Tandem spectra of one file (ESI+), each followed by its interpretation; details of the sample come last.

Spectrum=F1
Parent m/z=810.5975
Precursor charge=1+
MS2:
- [184.075, 100] <C12H10NO+>
- [808.578, 31]
- [625.510, 19] <C40H67NO4+•>
- [185.079, 12]
- [146.992, 8]
- [749.510, 8]
- [810.606, 7] <precursor>
- [253.100, 7]
- [277.225, 7]
- [756.579, 7]
- [808.707, 7]
- [698.494, 6]
- [111.026, 6]
- [148.090, 6]
- [417.319, 6]
- [61.906, 5]
- [525.287, 5]
- [748.509, 5]
- [131.035, 5]
- [149.059, 5]
- [447.271, 5]
- [747.522, 5]
- [144.111, 5]
- [380.056, 5]
- [411.299, 5]
- [460.347, 5]
- [224.097, 5]
- [694.486, 5]
- [751.506, 5]
- [84.031, 5]
- [91.039, 5] <C3H7O3+>
- [272.020, 5]
- [86.101, 4]
- [393.831, 4]
- [797.500, 4]
- [184.180, 4]
Interpretation: Level 3: PC 38:4 | C46H84NO8P | [M+H]+. RT = 12.6 min

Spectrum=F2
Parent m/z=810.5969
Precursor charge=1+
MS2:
- [184.075, 100] <C12H10NO+>
- [810.595, 14] <precursor>
- [185.080, 12]
- [725.626, 7]
- [750.503, 7]
- [523.266, 7]
- [146.989, 7]
- [534.586, 7]
- [748.512, 7]
- [672.695, 7]
- [742.921, 6]
- [249.169, 6] <C12H25O5+>
- [104.112, 6]
- [166.028, 6]
- [628.524, 6]
- [645.314, 6]
- [157.013, 6] <C6H5O5+>
- [179.985, 6]
- [488.896, 6]
- [676.604, 6]
- [186.092, 6] <C12H12NO+>
- [682.646, 6]
- [727.399, 6]
- [799.675, 6]
- [79.058, 5]
- [89.062, 5]
- [129.106, 5]
- [558.710, 5]
- [655.967, 5]
- [424.497, 5]
- [672.051, 5]
- [147.008, 5]
- [455.201, 5]
- [541.627, 5]
- [665.589, 5] <C45H77O3+ (loss of CH8NO5P)>
- [157.080, 5]
Interpretation: [M+H]+ of PC 38:4, C46H84NO8P (rule-based lipid annotation). RT = 13.4 min

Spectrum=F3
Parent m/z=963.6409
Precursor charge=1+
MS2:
- [482.323, 100] <C23H49NO7P+>
- [483.326, 24]
- [341.305, 23] <C21H41O3+>
- [464.312, 15] <C23H47NO6P+>
- [484.324, 12]
- [465.315, 8]
- [342.304, 8]
- [504.306, 7]
- [421.272, 5]
Interpretation: Ion formula C46H97N2O14P2+; adduct and structure open. Likely class: Glycerophospholipids. RT = 7.4 min

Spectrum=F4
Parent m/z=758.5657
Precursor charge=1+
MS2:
- [184.075, 100] <C12H10NO+>
- [185.078, 12]
- [146.987, 10]
- [496.338, 10] <C24H51NO7P+>
- [699.482, 6]
- [756.585, 6]
- [150.065, 6]
- [473.335, 6]
- [755.464, 6]
- [186.090, 6] <C5H17NO4P+>
- [532.950, 6]
- [697.468, 6]
- [756.454, 5]
- [177.111, 5]
- [695.450, 5]
- [654.389, 5]
- [261.173, 5]
- [105.071, 5]
- [123.082, 5]
- [223.155, 5] <C10H23O5+>
- [147.988, 5]
- [483.146, 5]
- [698.467, 5]
- [306.269, 4]
- [595.469, 4]
- [607.389, 4]
- [755.276, 4]
- [711.605, 4]
- [299.313, 4]
- [698.515, 4] <C39H73NO7P+ (loss of C3H8O)>
- [471.235, 4]
- [620.228, 4]
Interpretation: PC 34:2, C42H80NO8P, [M+H]+; phosphatidylcholine by its class-specific fragments. Sum composition; the individual chains are not resolved. RT = 11.2 min

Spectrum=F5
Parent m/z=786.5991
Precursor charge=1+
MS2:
- [184.075, 100] <C12H10NO+>
- [146.985, 20] <C4H4O4P+>
- [783.567, 16]
- [782.567, 15]
- [784.582, 15]
- [600.508, 13] <C35H71NO4P+ (loss of C9H14O4)>
- [724.509, 13]
- [723.484, 12]
- [185.080, 12]
- [599.506, 10]
- [124.091, 7]
- [786.602, 7] <precursor>
- [784.646, 6]
- [337.280, 6]
- [167.980, 6]
- [601.610, 6]
- [729.477, 6]
- [726.504, 5]
- [107.093, 5]
- [117.099, 5]
- [600.635, 5]
- [185.997, 5]
- [601.508, 5]
- [184.029, 5]
- [181.833, 4]
- [527.327, 4]
- [599.556, 4]
- [122.077, 4]
- [86.103, 4]
- [210.086, 4]
Interpretation: Ion formula C44H85NO8P+; adduct and structure open. Likely class: Glycerophospholipids. RT = 11.9 min

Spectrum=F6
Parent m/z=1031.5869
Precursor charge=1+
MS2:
- [480.283, 100]
- [481.277, 40]
- [462.255, 26] <C18H40NO12+>
- [463.265, 26]
- [498.289, 23]
- [482.282, 20]
- [500.286, 20]
- [448.311, 16] <C23H46NO5S+>
- [516.306, 15]
- [337.253, 14]
- [516.373, 14] <C28H54NO5S+>
- [479.549, 13]
- [253.078, 13] <C15H13N2S+>
- [941.953, 13]
- [452.263, 13]
- [126.026, 12]
- [561.255, 12]
- [984.695, 12]
- [113.071, 12] <C5H9N2O+>
- [464.267, 12]
- [978.809, 12]
- [477.271, 11]
- [514.279, 10]
- [751.349, 10] <C34H59N2O12S2+>
- [269.091, 10] <C15H13N2O3+>
- [431.117, 10]
- [450.776, 10]
- [481.340, 10]
- [480.686, 9]
- [633.287, 9]
- [864.171, 9]
- [933.116, 9]
- [462.299, 9] <C30H40NO3+>
- [499.284, 9]
- [714.164, 9]
- [878.359, 9]
Interpretation: Ion formula C52H91N2O14S2+; adduct and structure open. Likely class: Steroids and steroid derivatives. RT = 4.3 min.
Candidates for C26H45NO7S [2M+H]+, with the chance of each: taurohyocholic acid, CC(CCC(=O)NCCS(=O)(=O)O)C1CCC2C3C(O)C(O)C4CC(O)CCC4(C)C3CCC12C (6%); Taurocholic acid, CC(CCC(=O)NCCS(=O)(=O)O)C1CCC2C3C(O)CC4CC(O)CCC4(C)C3CC(O)C12C (5%); none of these (89%)

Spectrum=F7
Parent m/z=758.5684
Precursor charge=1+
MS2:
- [184.075, 100] <C12H10NO+>
- [185.076, 21]
- [196.168, 14] <C12H22NO+>
- [560.276, 13]
- [129.104, 13]
- [195.029, 13] <C9H7O5+>
- [572.948, 13]
- [207.022, 13]
- [252.124, 12] <C13H18NO4+>
- [131.126, 11]
- [185.171, 11]
- [338.262, 11]
- [430.020, 11]
- [447.255, 10]
- [490.824, 10]
- [556.345, 10]
- [635.270, 10]
- [504.334, 10]
- [170.946, 10]
- [421.330, 10] <C26H45O4+>
- [468.152, 10]
- [520.882, 10]
- [625.185, 10]
- [428.821, 9]
- [202.126, 9]
- [503.277, 9] <C25H44O8P+>
- [511.075, 9]
- [644.008, 9]
- [642.999, 9]
- [670.239, 9]
- [739.994, 9]
- [115.045, 9]
- [473.751, 9]
- [529.195, 9]
- [184.037, 8] <C4H11NO5P+>
- [547.933, 8]
Interpretation: Ion C42H81NO8P+, likely [M+H]+ of C42H80NO8P; structure open. Likely class: Glycerophospholipids. RT = 5.6 min

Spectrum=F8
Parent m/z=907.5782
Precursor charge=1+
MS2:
- [454.293, 100]
- [455.294, 38]
- [436.283, 30]
- [313.276, 28]
- [282.277, 16]
- [337.277, 15]
- [437.283, 11]
- [453.088, 9]
- [498.258, 8]
- [216.070, 8]
- [498.298, 8]
- [434.679, 8]
- [524.755, 8]
- [672.635, 7]
- [200.232, 7]
- [314.279, 7]
- [456.305, 7]
- [537.371, 6]
- [393.237, 6]
- [555.113, 6]
- [157.107, 6]
- [478.277, 6]
- [780.545, 6]
- [162.118, 6]
- [539.257, 6]
- [695.195, 6]
- [492.234, 6]
- [263.231, 6]
- [436.803, 6]
- [551.443, 6] <C30H64O6P+>
- [710.801, 6]
- [779.401, 6]
- [86.099, 6]
- [397.331, 6] <C24H45O4+>
- [431.155, 6]
- [198.055, 6] <C12H8NO2+>
Interpretation: Best ion formula, uncertain: C42H89N2O14P2+. RT = 6.8 min

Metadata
Species: Mus musculus
Instrument: maXis
Study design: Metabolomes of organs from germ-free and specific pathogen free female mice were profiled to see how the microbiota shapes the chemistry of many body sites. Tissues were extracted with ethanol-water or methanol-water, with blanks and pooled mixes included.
Extract: ethanol-water (9:1)
Health: healthy
Genotype: germ free
Sex: female
Method: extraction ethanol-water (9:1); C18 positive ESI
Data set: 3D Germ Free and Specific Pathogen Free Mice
Keywords: mouse
